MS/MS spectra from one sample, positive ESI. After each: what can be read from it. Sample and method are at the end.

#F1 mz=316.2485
# Tall [> 30 %]
123.1172 [C9H15+]	109.1015 [C8H13+]	95.0857 [C7H11+]	83.0857 [C6H11+]	81.0700 [C6H9+]	69.0703 [C5H9+]
# Medium [5–30 %]
189.1636 [C14H21+]	165.1641 [C12H21+]	163.1483 [C12H19+]	151.1484 [C11H19+]	133.1017 [C10H13+]	123.0806 [C8H11O+]	121.1015 [C9H13+]	113.0599 [C6H9O2+]	111.0807 [C7H11O+]	107.0857 [C8H11+]	101.0599 [C5H9O2+]	99.0442 [C5H7O2+]	67.0547 [C5H7+]	59.0496 [C3H7O+]	57.0704 [C4H9+]	55.0547 [C4H7+]
ID: Composition C17H34NO4+; not identified further. It comes off at 4.9 min.

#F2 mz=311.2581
# Tall [> 30 %]
135.1171 [C10H15+]	121.1014 [C9H13+]	109.1014 [C8H13+]	98.9843	95.0856 [C7H11+]	83.0857 [C6H11+]	81.0701 [C6H9+]	67.0546 [C5H7+]
# Medium [5–30 %]
261.2220 [C18H29O+]	161.1328 [C12H17+]	147.1173 [C11H15+]	137.0965 [C9H13O+]	133.1014 [C10H13+]	125.0964 [C8H13O+]	123.1171 [C9H15+]	119.0859 [C9H11+]	107.0858 [C8H11+]	97.1013 [C7H13+]	93.0701 [C7H9+]	85.0649 [C5H9O+]	71.0495 [C4H7O+]	69.0702 [C5H9+]
ID: Composition C19H35O3+; not identified further. It comes off at 5.3 min.

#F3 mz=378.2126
# Tall [> 30 %]
109.1014 [C8H13+]	99.0442 [C5H7O2+]	97.0650 [C6H9O+]	95.0856 [C7H11+]	71.0494 [C4H7O+]	67.0546 [C5H7+]	59.0497 [C3H7O+]	57.0340 [C3H5O+]	55.0548 [C4H7+]
# Medium [5–30 %]
235.2061 [C16H27O+]	217.1952 [C16H25+]	123.0808 [C8H11O+]	113.0599 [C6H9O2+]	111.0807 [C7H11O+]	101.0598 [C5H9O2+]	87.0443 [C4H7O2+]	85.0650 [C5H9O+]	81.0701 [C6H9+]	79.0545 [C6H7+]	73.0651 [C4H9O+]	69.0702 [C5H9+]	55.0184 [C3H3O+]
ID: Composition C17H32NO8+; not identified further. It comes off at 4.9 min.
Possible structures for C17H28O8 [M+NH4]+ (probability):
C(OCC(COCC1CO1)(COCC1CO1)COCC1CO1)C1CO1, p=0.23
something else, p=0.77

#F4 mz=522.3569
# Tall [> 30 %]
184.0738 [C5H15NO4P+]	104.1071 [C5H14NO+]
# Medium [5–30 %]
185.0771	125.0002 [C2H6O4P+]	86.0965 [C5H12N+]	60.0812 [C3H10N+]
# Short [≤ 5 %]
522.3575 [precursor]	105.1105
ID: Lipid: LPC 18:1 (C26H52NO7P, [M+H]+). The chain is known only by its carbons and double bonds. It comes off at 5.4 min.

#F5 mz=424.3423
# Tall [> 30 %]
424.3423 [precursor]	85.0286 [C4H5O2+]
# Medium [5–30 %]
90.9767	86.0319	83.0857 [C6H11+]	69.0702 [C5H9+]	60.0813 [C3H10N+]
# Short [≤ 5 %]
220.9351	97.1014 [C7H13+]
ID: Composition C25H46NO4+; not identified further. Likely class: Fatty Acyls. It comes off at 5.2 min.

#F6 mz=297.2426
# Tall [> 30 %]
279.2320 [C18H31O2+]	149.1327 [C11H17+]	137.0965 [C9H13O+]	123.1171 [C9H15+]	116.0531	109.1014 [C8H13+]	95.0856 [C7H11+]
# Medium [5–30 %]
280.2351	261.2216 [C18H29O+]	243.2108 [C18H27+]	233.2260 [C17H29+]	203.1795 [C15H23+]	148.0252	139.1122 [C9H15O+]	137.1329 [C10H17+]	135.1170 [C10H15+]	121.1016 [C9H13+]	88.0216	83.0857 [C6H11+]	81.0700 [C6H9+]	80.9480	69.0702 [C5H9+]
ID: Composition C18H33O3+; not identified further. It comes off at 5.4 min.

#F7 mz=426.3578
# Tall [> 30 %]
85.0285 [C4H5O2+]
# Medium [5–30 %]
426.3577 [precursor]	123.0806 [C8H11O+]	121.1014 [C9H13+]	109.1014 [C8H13+]	60.0813 [C3H10N+]
# Short [≤ 5 %]
69.0702 [C5H9+]
ID: Composition C25H48NO4+; not identified further. Likely class: Fatty Acyls. It comes off at 5.5 min.

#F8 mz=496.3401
# Tall [> 30 %]
184.0738 [C5H15NO4P+]	104.1071 [C5H14NO+]
# Medium [5–30 %]
185.0770	125.0002 [C2H6O4P+]	86.0965 [C5H12N+]	60.0813 [C3H10N+]
# Short [≤ 5 %]
496.3382 [precursor]	478.3290 [C24H49NO6P+]	105.1106
ID: Level 3: LPC 16:0 | C24H50NO7P | [M+H]+. It comes off at 5.4 min.

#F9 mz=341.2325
# Tall [> 30 %]
193.1229 [C12H17O2+]	147.1174 [C11H15+]	139.1121 [C9H15O+]	137.0966 [C9H13O+]	125.0963 [C8H13O+]	121.1015 [C9H13+]	111.0806 [C7H11O+]	109.1014 [C8H13+]	107.0859 [C8H11+]	97.1015 [C7H13+]	97.0287 [C5H5O2+]	95.0856 [C7H11+]	95.0492 [C6H7O+]	93.0700 [C7H9+]	90.9767	83.0858 [C6H11+]	83.0493 [C5H7O+]	81.0700 [C6H9+]	79.0546 [C6H7+]	69.0703 [C5H9+]	67.0547 [C5H7+]	55.0548 [C4H7+]
ID: Ion C19H33O5+, likely [M+H]+ of C19H32O5; structure open. It comes off at 5.5 min.
Possible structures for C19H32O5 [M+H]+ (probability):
plakorstatin 2, CCC(=CC1(CC)CC(CC)C(CC(=O)OC)OO1)C1OC1CC, p=0.07
CCC1OC1CC1OC1CC1OC1CCCCCCCC(=O)OC, p=0.04
something else, p=0.89

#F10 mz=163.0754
# Tall [> 30 %]
105.0336 [C7H5O+]
# Medium [5–30 %]
163.0753 [precursor]	130.8379	119.0355	113.9641	100.0244	91.8899	89.0596	83.9716	82.9201	62.9822	57.0704
ID: Composition C10H11O2+; not identified further. It comes off at 5.6 min.
Possible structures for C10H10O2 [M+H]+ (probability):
Benzoylacetone, CC(=O)CC(=O)c1ccccc1, p=0.41
Allyl benzoate, C=CCOC(=O)c1ccccc1, p=0.10
something else, p=0.49

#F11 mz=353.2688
# Tall [> 30 %]
353.2688 [precursor]	279.2320 [C18H31O2+]	251.2371 [C17H31O+]	183.1384 [C11H19O2+]	153.1276 [C10H17O+]	135.1172 [C10H15+]	121.1014 [C9H13+]	109.1014 [C8H13+]	107.0857 [C8H11+]	95.0856 [C7H11+]	93.0700 [C7H9+]	83.0857 [C6H11+]	81.0701 [C6H9+]	69.0703 [C5H9+]	67.0546 [C5H7+]
# Medium [5–30 %]
261.2215 [C18H29O+]	169.1589 [C11H21O+]	123.1171 [C9H15+]	79.0545 [C6H7+]	57.0704 [C4H9+]	57.0340 [C3H5O+]	55.0184 [C3H3O+]
ID: Composition C21H37O4+; not identified further. It comes off at 5.5 min.

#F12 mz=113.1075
# Tall [> 30 %]
113.1075 [precursor]	96.0809 [C6H10N+]	72.0811 [C4H10N+]	71.0294	70.0654 [C4H8N+]
# Medium [5–30 %]
97.0843	97.0650	91.8898	89.0019	86.0602	85.0762 [C4H9N2+]	80.0346	79.0545	72.9374	67.0546 [C5H7+]	58.0656 [C3H8N+]	55.0547 [C4H7+]
# Short [≤ 5 %]
100.0243	83.0607 [C4H7N2+]	71.0688	68.0499 [C4H6N+]
ID: Composition C6H13N2+; not identified further. It comes off at 4.9 min.

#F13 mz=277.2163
# Tall [> 30 %]
277.2164 [precursor]	111.0806 [C7H11O+]	95.0856 [C7H11+]	81.0701 [C6H9+]	80.9481	67.0546 [C5H7+]	55.0184 [C3H3O+]
# Medium [5–30 %]
149.1327 [C11H17+]	147.1172 [C11H15+]	135.1171 [C10H15+]	133.1015 [C10H13+]	123.1171 [C9H15+]	121.1015 [C9H13+]	109.1013 [C8H13+]	107.0858 [C8H11+]	93.0700 [C7H9+]	91.0544 [C7H7+]	90.9767	83.0856 [C6H11+]	69.0703 [C5H9+]	57.0704 [C4H9+]	55.0548 [C4H7+]
ID: Composition C18H29O2+; not identified further. It comes off at 5.5 min.

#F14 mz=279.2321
# Tall [> 30 %]
279.2318 [precursor]	109.1014 [C8H13+]	95.0856 [C7H11+]	81.0701 [C6H9+]	80.9481	67.0546 [C5H7+]
# Medium [5–30 %]
261.2213 [C18H29O+]	149.0238	147.1172 [C11H15+]	137.1329 [C10H17+]	135.1173 [C10H15+]	133.1015 [C10H13+]	123.1172 [C9H15+]	121.1015 [C9H13+]	119.0859 [C9H11+]	107.0857 [C8H11+]	93.0700 [C7H9+]	90.9768	83.0858 [C6H11+]	82.9451	79.0545 [C6H7+]	69.0703 [C5H9+]
ID: Composition C18H31O2+; not identified further. It comes off at 5.3 min.

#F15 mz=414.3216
# Tall [> 30 %]
351.2531 [C21H35O4+]	277.2164	119.0858 [C9H11+]
# Medium [5–30 %]
352.2566	278.2198	161.1327 [C12H17+]	151.1119 [C10H15O+]	149.1328 [C11H17+]	147.1173 [C11H15+]	135.1174 [C10H15+]	133.1015 [C10H13+]	121.1014 [C9H13+]	109.1014 [C8H13+]	107.0857 [C8H11+]	95.0857 [C7H11+]	95.0493 [C6H7O+]	93.0701 [C7H9+]	90.9768	81.0701 [C6H9+]	79.0544 [C6H7+]	71.0859 [C5H11+]	67.0546 [C5H7+]
ID: Ion C23H44NO5+, likely [M+NH4]+ of C23H40O5; structure open. It comes off at 5.2 min.

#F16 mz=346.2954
# Tall [> 30 %]
279.2319 [C18H31O2+]	261.2213 [C18H29O+]	123.1171 [C9H15+]	121.1014 [C9H13+]	109.1014 [C8H13+]	95.0856 [C7H11+]	81.0701 [C6H9+]	67.0546 [C5H7+]
# Medium [5–30 %]
243.2110 [C18H27+]	179.1435 [C12H19O+]	173.1176 [C9H17O3+]	161.1325 [C12H17+]	155.1068 [C9H15O2+]	147.1171 [C11H15+]	135.1171 [C10H15+]	133.1015 [C10H13+]	107.0857 [C8H11+]	97.1013 [C7H13+]	93.0700 [C7H9+]	83.0857 [C6H11+]	71.0495 [C4H7O+]	69.0702 [C5H9+]
ID: Ion C19H40NO4+, likely [M+NH4]+ of C19H36O4; structure open. It comes off at 5.3 min.

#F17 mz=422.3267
# Tall [> 30 %]
85.0286 [C4H5O2+]
# Medium [5–30 %]
422.3264 [precursor]	195.1235	179.1436 [C12H19O+]	158.9643	142.9388	123.1170 [C9H15+]	123.0807 [C8H11O+]	109.1015 [C8H13+]	107.0858 [C8H11+]	99.0443 [C5H7O2+]	95.0857 [C7H11+]	93.0700 [C7H9+]	91.8892	90.9767	83.0492 [C5H7O+]	81.0702 [C6H9+]	80.9480	69.0702 [C5H9+]	67.0547 [C5H7+]	60.0813 [C3H10N+]	55.0547 [C4H7+]
ID: Composition C25H44NO4+; not identified further. Likely class: Fatty Acyls. It comes off at 5.0 min.

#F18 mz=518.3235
# Tall [> 30 %]
104.1071 [C5H14NO+]
# Medium [5–30 %]
459.2485 [C21H41NaO7P+]	313.2737 [C19H37O3+]	146.9821 [C2H5NaO4P+]	105.1105	86.0966 [C5H12N+]
# Short [≤ 5 %]
460.2516
ID: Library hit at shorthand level: LPC 16:0 | C24H50NO7P | [M+Na]+. It comes off at 5.2 min.

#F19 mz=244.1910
# Tall [> 30 %]
226.1803 [C13H24NO2+]	107.9667
# Medium [5–30 %]
227.1841	208.1699 [C13H22NO+]	190.1596 [C13H20N+]	180.1752 [C12H22N+]	173.1327 [C13H17+]	169.0860	163.1482 [C12H19+]	123.1171 [C9H15+]	121.1014 [C9H13+]	109.1015 [C8H13+]	107.0856 [C8H11+]	97.1013 [C7H13+]	97.0649 [C6H9O+]	95.0856 [C7H11+]	93.0698 [C7H9+]	90.9767	83.0857 [C6H11+]	81.0702 [C6H9+]	79.0544 [C6H7+]	67.0547 [C5H7+]
ID: Ion C13H26NO3+, likely [M+H]+ of C13H25NO3; structure open. Likely class: Fatty Acyls. It comes off at 5.5 min.
Possible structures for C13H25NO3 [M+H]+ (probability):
13-amino-13-oxotridecanoic acid, NC(=O)CCCCCCCCCCCC(=O)O (in silico), p=0.13
N-Undecanoylglycine, CCCCCCCCCCC(=O)NCC(=O)O, p=0.05
something else, p=0.82

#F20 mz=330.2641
# Tall [> 30 %]
277.2162 [C18H29O2+]	149.1326 [C11H17+]	135.1172 [C10H15+]	121.1015 [C9H13+]	109.1014 [C8H13+]	107.0857 [C8H11+]	95.0856 [C7H11+]	93.0699 [C7H9+]	81.0701 [C6H9+]	67.0546 [C5H7+]
# Medium [5–30 %]
295.2272 [C18H31O3+]	259.2055 [C18H27O+]	173.1179 [C9H17O3+]	159.1169 [C12H15+]	155.1071 [C9H15O2+]	147.1171 [C11H15+]	139.1120 [C9H15O+]	133.1016 [C10H13+]	123.1170 [C9H15+]	83.0857 [C6H11+]	79.0544 [C6H7+]	69.0703 [C5H9+]
ID: Ion C18H36NO4+, likely [M+NH4]+ of C18H32O4; structure open. It comes off at 4.9 min.

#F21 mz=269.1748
# Tall [> 30 %]
269.1750 [precursor]	159.1169 [C12H15+]	149.1327 [C11H17+]	135.1174 [C10H15+]	107.0857 [C8H11+]	95.0856 [C7H11+]	93.0700 [C7H9+]	83.0856 [C6H11+]	81.0701 [C6H9+]	79.0546 [C6H7+]	69.0702 [C5H9+]	67.0546 [C5H7+]
# Medium [5–30 %]
195.1389 [C12H19O2+]	177.1276 [C12H17O+]	133.1015 [C10H13+]	121.1015 [C9H13+]	117.0700 [C9H9+]	109.1015 [C8H13+]	97.0650 [C6H9O+]	91.0543 [C7H7+]	80.9481	57.0340 [C3H5O+]
ID: Composition C15H25O4+; not identified further. It comes off at 5.1 min.

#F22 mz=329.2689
# Tall [> 30 %]
279.2321 [C18H31O2+]	123.1171 [C9H15+]	109.1014 [C8H13+]	95.0856 [C7H11+]	81.0701 [C6H9+]	67.0546 [C5H7+]
# Medium [5–30 %]
261.2216 [C18H29O+]	243.2109 [C18H27+]	173.1174 [C9H17O3+]	161.1326 [C12H17+]	149.1328 [C11H17+]	147.1171 [C11H15+]	137.1329 [C10H17+]	135.1171 [C10H15+]	133.1014 [C10H13+]	121.1015 [C9H13+]	119.0858 [C9H11+]	107.0857 [C8H11+]	97.1013 [C7H13+]	93.0699 [C7H9+]	83.0857 [C6H11+]	69.0702 [C5H9+]
ID: Ion C19H37O4+, likely [M+H]+ of C19H36O4; structure open. It comes off at 5.3 min.

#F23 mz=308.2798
# Tall [> 30 %]
151.0968 [C6H15O4+]	133.0863	89.0598	71.0859 [C5H11+]
# Medium [5–30 %]
277.2173	163.1125	149.1332 [C11H17+]	135.1172 [C10H15+]	133.1016 [C10H13+]	123.1173 [C9H15+]	123.0809 [C8H11O+]	121.1016 [C9H13+]	109.1016 [C8H13+]	107.0705 [C4H11O3+]	99.0808 [C6H11O+]	95.0858 [C7H11+]	93.0701 [C7H9+]	90.9769	85.1013 [C6H13+]	83.0856 [C6H11+]	81.0702 [C6H9+]	57.0705 [C4H9+]
ID: Ion C16H38NO4+, likely [M+NH4]+ of C16H34O4; structure open. It comes off at 5.4 min.
Possible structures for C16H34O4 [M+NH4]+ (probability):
2-[2-(2-decoxyethoxy)ethoxy]ethanol, CCCCCCCCCCOCCOCCOCCO, p=0.49
2-[2-[2-(8-methylnonoxy)ethoxy]ethoxy]ethanol, CC(C)CCCCCCCOCCOCCOCCO, p=0.14
2-[2-[2-(3-methylnonoxy)ethoxy]ethoxy]ethanol, CCCCCCC(C)CCOCCOCCOCCO, p=0.06
2-[2-[2-(7-methylnonoxy)ethoxy]ethoxy]ethanol, CCC(C)CCCCCCOCCOCCOCCO, p=0.04
something else, p=0.27

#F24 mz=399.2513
# Tall [> 30 %]
299.1618 [C12H28O6P+ (*OP(=O)(OCCOCCCC)OCCOCCCC)]	199.0736 [C6H16O5P+]	101.0963 [C6H13O+ (*CCOCCCC)]	83.0857 [C6H11+]	57.0704 [C4H9+ (*CCCC)]	55.0548 [C4H7+]
# Medium [5–30 %]
399.2503 [precursor]	300.1651	269.1355	143.0106 [C2H8O5P+]	128.9538	125.0003 [C2H6O4P+]	98.9843 [H4O4P+]	80.9481	59.0496 [C3H7O+]
# Short [≤ 5 %]
200.0767	169.0473	95.0856 [C7H11+]	58.0737
ID: [M+H]+ of C18H39O7P: Tri(butoxyethyl)phosphate, CCCCOCCOP(=O)(OCCOCCCC)OCCOCCCC. Likely class: Organic phosphoric acids and derivatives. It comes off at 5.6 min.
Possible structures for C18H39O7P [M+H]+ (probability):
Tri(butoxyethyl)phosphate, CCCCOCCOP(=O)(OCCOCCCC)OCCOCCCC, p=0.95
something else, p=0.05

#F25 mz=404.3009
# Tall [> 30 %]
261.2215 [C18H29O+]	243.2109 [C18H27+]	149.1328 [C11H17+]	135.1172 [C10H15+]	121.1014 [C9H13+]	107.0857 [C8H11+]	95.0856 [C7H11+]	93.0700 [C7H9+]	81.0701 [C6H9+]	79.0545 [C6H7+]	67.0546 [C5H7+]
# Medium [5–30 %]
269.1751	173.1327 [C13H17+]	163.1483 [C12H19+]	159.1169 [C12H15+]	133.1015 [C10H13+]	131.0859 [C10H11+]	123.1170 [C9H15+]	109.1014 [C8H13+]	105.0700 [C8H9+]	91.0543 [C7H7+]	69.0702 [C5H9+]
ID: Ion C21H42NO6+, likely [M+NH4]+ of C21H38O6; structure open. It comes off at 5.1 min.

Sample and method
Organism or sample type: Mus musculus
Mass spectrometer: Q Exactive
Sample: treatment: mono-colonized with Ruminococcus gnavus; material: feces
Title: Mono-Colonized GF Reporter Mice
Repository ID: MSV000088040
